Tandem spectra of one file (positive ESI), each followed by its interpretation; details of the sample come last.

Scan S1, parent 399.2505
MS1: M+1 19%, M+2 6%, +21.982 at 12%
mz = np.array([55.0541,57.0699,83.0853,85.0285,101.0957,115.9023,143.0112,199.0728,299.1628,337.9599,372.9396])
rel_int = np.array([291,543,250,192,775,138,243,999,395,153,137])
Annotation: [M+H]+ of C18H39O7P: Tri(butoxyethyl)phosphate, CCCCOCCOP(=O)(OCCOCCCC)OCCOCCCC. Class: Organic phosphoric acids and derivatives. Confidence 0.95. RT 2.1 min. Energy setting: 30.
Candidates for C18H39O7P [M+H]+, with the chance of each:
Tri(butoxyethyl)phosphate, CCCCOCCOP(=O)(OCCOCCCC)OCCOCCCC: 95%
other: 5%
Peak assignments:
199.0728 C6H16O5P+
101.0957 C6H13O+ (piece *CCOCCCC)
85.0285 C4H5O2+
83.0853 C6H11+
57.0699 C4H9+ (piece *CCCC)
55.0541 C4H7+

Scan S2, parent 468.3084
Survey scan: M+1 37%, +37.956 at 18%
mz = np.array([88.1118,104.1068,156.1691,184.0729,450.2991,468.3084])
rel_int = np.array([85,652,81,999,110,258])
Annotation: Level 3: LPC 14:0 | C22H46NO7P | [M+H]+. Branching and the place of the chain on the backbone are not determined. RT 2.1 min. Energy setting: 30.
Peak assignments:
468.3084 C22H47NO7P+ (precursor)
184.0729 C5H15NO4P+
104.1068 C5H14NO+
88.1118 C5H14N+

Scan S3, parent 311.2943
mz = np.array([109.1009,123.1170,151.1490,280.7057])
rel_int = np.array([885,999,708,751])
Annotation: The ion is C20H39O2+. Confidence 0.99. RT 2.1 min. Energy setting: 30.
Candidates, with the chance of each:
CC(CCO)CCC1(C)C(C)CCC2(C)C1CCCC2(C)O as [M+H]+: 9%
3-(hydroxymethyl)-7,11,15-trimethylhexadec-2-ene-1,15-diol, CC(CCCC(=CCO)CO)CCCC(C)CCCC(C)(C)O as [M+H-H2O]+: 5%
other: 86%
Peak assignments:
123.1170 C9H15+
109.1009 C8H13+

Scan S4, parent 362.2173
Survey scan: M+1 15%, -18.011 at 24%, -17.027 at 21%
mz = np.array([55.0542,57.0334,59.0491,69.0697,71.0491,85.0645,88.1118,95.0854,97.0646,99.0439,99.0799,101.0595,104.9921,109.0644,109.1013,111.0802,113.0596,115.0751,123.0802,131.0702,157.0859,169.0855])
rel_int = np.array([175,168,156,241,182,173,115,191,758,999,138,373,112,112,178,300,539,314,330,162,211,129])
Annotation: The ion is C17H32NO7+. Confidence 0.98. RT 2.1 min. Energy setting: 30.
Peak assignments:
169.0855 C9H13O3+
157.0859 C8H13O3+
131.0702 C6H11O3+
123.0802 C8H11O+
115.0751 C6H11O2+
113.0596 C6H9O2+
111.0802 C7H11O+
109.1013 C8H13+
109.0644 C7H9O+
101.0595 C5H9O2+
99.0799 C6H11O+
99.0439 C5H7O2+
97.0646 C6H9O+
95.0854 C7H11+
85.0645 C5H9O+
71.0491 C4H7O+
69.0697 C5H9+
59.0491 C3H7O+
57.0334 C3H5O+
55.0542 C4H7+

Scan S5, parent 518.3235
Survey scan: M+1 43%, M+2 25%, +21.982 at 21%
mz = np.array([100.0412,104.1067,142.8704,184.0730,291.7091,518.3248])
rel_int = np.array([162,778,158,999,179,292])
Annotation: [M+H]+ of LPC 18:3, C26H48NO7P (rule-based lipid annotation). RT 2.1 min. Energy setting: 30.
Peak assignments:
518.3248 C26H49NO7P+ (precursor)
184.0730 C5H15NO4P+
104.1067 C5H14NO+

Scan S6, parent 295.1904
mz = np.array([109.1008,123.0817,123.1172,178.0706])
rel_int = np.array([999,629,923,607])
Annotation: The ion is C17H27O4+. Confidence 0.96. RT 2.2 min. Energy setting: 30.
Peak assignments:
123.1172 C9H15+
109.1008 C8H13+

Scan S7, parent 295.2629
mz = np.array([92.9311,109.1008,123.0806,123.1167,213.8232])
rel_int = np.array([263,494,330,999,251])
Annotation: The ion is C19H35O2+. Confidence 0.96. RT 2.2 min. Energy setting: 30.
Candidates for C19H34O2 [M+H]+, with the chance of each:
methyl (2E,4E,6S)-4,6-dimethylhexadeca-2,4-dienoate, CCCCCCCCCCC(C)C=C(C)C=CC(=O)OC: 18%
CCCC(C)CC(C)CC(C)C1C(C)=C(C)C(=O)C1(C)O: 5%
other: 77%
Peak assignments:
123.1167 C9H15+
123.0806 C8H11O+
109.1008 C8H13+

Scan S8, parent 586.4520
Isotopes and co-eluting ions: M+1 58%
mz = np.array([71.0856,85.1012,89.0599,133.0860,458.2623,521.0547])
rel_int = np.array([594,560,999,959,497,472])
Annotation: Likely formula C29H60O10 ([M+NH4]+, ion C29H64NO10+). Class: Organooxygen compounds. Confidence 0.93. RT 2.2 min. Energy setting: 30.
Candidates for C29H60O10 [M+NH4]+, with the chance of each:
CCCCCCCCCCCOCCOCCOCCOCCOCCOCCOCCOCCOCCO: 50%
other: 50%
Peak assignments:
133.0860 C6H13O3+
89.0599 C4H9O2+
85.1012 C6H13+
71.0856 C5H11+

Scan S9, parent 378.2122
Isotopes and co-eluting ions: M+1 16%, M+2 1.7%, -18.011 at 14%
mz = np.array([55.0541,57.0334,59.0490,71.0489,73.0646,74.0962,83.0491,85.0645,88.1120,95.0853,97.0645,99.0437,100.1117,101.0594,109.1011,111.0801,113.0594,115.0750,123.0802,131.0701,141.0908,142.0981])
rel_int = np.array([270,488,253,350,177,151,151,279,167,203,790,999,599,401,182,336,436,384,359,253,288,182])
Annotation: The ion is C17H32NO8+. Confidence 0.91. RT 2.3 min. Energy setting: 30.
Peak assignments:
141.0908 C8H13O2+
131.0701 C6H11O3+
123.0802 C8H11O+
115.0750 C6H11O2+
113.0594 C6H9O2+
111.0801 C7H11O+
109.1011 C8H13+
101.0594 C5H9O2+
99.0437 C5H7O2+
97.0645 C6H9O+
95.0853 C7H11+
85.0645 C5H9O+
83.0491 C5H7O+
73.0646 C4H9O+
71.0489 C4H7O+
59.0490 C3H7O+
57.0334 C3H5O+
55.0541 C4H7+

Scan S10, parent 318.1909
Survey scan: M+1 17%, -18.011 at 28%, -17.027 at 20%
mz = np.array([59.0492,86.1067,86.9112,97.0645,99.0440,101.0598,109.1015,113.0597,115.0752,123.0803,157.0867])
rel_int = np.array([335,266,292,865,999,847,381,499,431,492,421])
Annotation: The ion is C15H28NO6+. Confidence 0.98. RT 2.3 min. Energy setting: 30.
Peak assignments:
123.0803 C8H11O+
115.0752 C6H11O2+
113.0597 C6H9O2+
109.1015 C8H13+
101.0598 C5H9O2+
99.0440 C5H7O2+
97.0645 C6H9O+
59.0492 C3H7O+

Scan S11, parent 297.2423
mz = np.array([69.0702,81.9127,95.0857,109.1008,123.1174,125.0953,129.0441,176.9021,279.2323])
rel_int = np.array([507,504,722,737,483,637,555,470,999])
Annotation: The ion is C18H33O3+. Confidence 0.99. RT 2.3 min. Energy setting: 30.
Peak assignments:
279.2323 C18H31O2+
125.0953 C8H13O+
123.1174 C9H15+
109.1008 C8H13+
95.0857 C7H11+
69.0702 C5H9+

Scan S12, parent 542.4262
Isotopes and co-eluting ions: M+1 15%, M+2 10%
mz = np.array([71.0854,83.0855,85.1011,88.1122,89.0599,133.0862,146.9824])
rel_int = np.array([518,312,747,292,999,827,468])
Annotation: The ion is C27H60NO9+. Class: Organooxygen compounds. Confidence 1.00. RT 2.3 min. Energy setting: 30.
Peak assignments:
133.0862 C6H13O3+
89.0599 C4H9O2+
85.1011 C6H13+
83.0855 C6H11+
71.0854 C5H11+

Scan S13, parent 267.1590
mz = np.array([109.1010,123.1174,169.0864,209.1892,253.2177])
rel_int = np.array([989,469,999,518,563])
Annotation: The ion is C15H23O4+. Confidence 0.96. RT 2.3 min. Energy setting: 30.
Peak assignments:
169.0864 C9H13O3+
123.1174 C9H15+
109.1010 C8H13+

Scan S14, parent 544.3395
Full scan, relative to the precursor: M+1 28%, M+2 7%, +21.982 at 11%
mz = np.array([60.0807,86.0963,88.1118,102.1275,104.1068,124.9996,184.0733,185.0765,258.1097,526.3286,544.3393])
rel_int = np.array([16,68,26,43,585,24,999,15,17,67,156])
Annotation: Fragments are those of a lysophosphatidylcholine. Mass fits LPC 20:4, C28H50NO7P, as [M+H]+. RT 2.3 min. Energy setting: 30.
Peak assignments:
544.3393 C28H51NO7P+ (precursor)
526.3286 C28H49NO6P+
184.0733 C5H15NO4P+
104.1068 C5H14NO+
102.1275 C6H16N+
86.0963 C5H12N+

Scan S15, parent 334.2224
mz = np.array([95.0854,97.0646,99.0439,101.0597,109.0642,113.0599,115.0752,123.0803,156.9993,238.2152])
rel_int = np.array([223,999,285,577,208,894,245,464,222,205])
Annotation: The ion is C16H32NO6+. Confidence 0.96. RT 2.3 min. Energy setting: 30.
Peak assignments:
238.2152 C15H28NO+
123.0803 C8H11O+
115.0752 C6H11O2+
113.0599 C6H9O2+
109.0642 C7H9O+
101.0597 C5H9O2+
99.0439 C5H7O2+
97.0646 C6H9O+
95.0854 C7H11+

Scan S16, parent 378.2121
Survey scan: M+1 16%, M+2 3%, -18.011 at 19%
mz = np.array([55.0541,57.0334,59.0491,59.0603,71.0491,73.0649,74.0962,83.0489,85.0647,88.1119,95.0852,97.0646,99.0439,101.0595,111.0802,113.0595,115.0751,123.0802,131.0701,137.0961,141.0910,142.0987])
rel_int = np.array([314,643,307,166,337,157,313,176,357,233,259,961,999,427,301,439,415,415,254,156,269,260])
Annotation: The ion is C17H32NO8+. Confidence 0.91. RT 2.4 min. Energy setting: 30.
Peak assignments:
141.0910 C8H13O2+
137.0961 C9H13O+
131.0701 C6H11O3+
123.0802 C8H11O+
115.0751 C6H11O2+
113.0595 C6H9O2+
111.0802 C7H11O+
101.0595 C5H9O2+
99.0439 C5H7O2+
97.0646 C6H9O+
95.0852 C7H11+
85.0647 C5H9O+
83.0489 C5H7O+
73.0649 C4H9O+
71.0491 C4H7O+
59.0491 C3H7O+
57.0334 C3H5O+
55.0541 C4H7+

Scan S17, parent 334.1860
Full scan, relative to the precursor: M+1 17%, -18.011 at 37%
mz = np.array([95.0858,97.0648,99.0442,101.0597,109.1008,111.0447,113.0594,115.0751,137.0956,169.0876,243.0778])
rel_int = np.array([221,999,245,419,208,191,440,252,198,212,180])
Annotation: The ion is C15H28NO7+. Confidence 0.97. RT 2.4 min. Energy setting: 30.
Peak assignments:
169.0876 C12H11N+•
137.0956 C9H13O+
115.0751 C6H11O2+
113.0594 C6H9O2+
111.0447 C6H7O2+
109.1008 C8H13+
101.0597 C5H9O2+
99.0442 C5H7O2+
97.0648 C6H9O+
95.0858 C7H11+

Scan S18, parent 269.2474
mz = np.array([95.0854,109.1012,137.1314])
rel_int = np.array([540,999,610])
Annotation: The ion is C17H33O2+. Confidence 0.99. RT 2.4 min. Energy setting: 30.
Candidates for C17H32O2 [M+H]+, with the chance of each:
CCOC(OCC)C1CC2CC(C(C)C)C1CC2C: 9%
CC1CC(C(C)(C)C2CCC(O)C(C)C2)CCC1O: 8%
CC1(O)CCC(C(C)(C)C2CCC(C)(O)CC2)CC1: 4%
other: 79%
Peak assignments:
137.1314 C10H17+
109.1012 C8H13+
95.0854 C7H11+

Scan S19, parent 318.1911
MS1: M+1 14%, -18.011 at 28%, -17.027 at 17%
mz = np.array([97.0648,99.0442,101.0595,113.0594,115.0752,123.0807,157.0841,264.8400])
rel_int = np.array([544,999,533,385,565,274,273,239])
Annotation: Ion formula probably C15H28NO6+. Confidence 0.87. RT 2.4 min. Energy setting: 30.
Peak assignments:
123.0807 C8H11O+
115.0752 C6H11O2+
113.0594 C6H9O2+
101.0595 C5H9O2+
99.0442 C5H7O2+
97.0648 C6H9O+

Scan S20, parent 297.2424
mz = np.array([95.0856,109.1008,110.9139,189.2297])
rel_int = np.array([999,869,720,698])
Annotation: The ion is C18H33O3+. Confidence 0.92. RT 2.4 min. Energy setting: 30.
Peak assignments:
109.1008 C8H13+
95.0856 C7H11+

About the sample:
Source: Caenorhabditis elegans
MS platform: Thermo Orbitrap ID-X Tribrid
Genotype: osm-8(dr170) mutant
Medium: NGM plates with OP50, 51 mM NaCl
Method: positive mode lipidomics, C18
Material: whole worms (day 1 adults)
Time: day 1 adult
Sample metadata: sample source: C.Elegans tissue
Title: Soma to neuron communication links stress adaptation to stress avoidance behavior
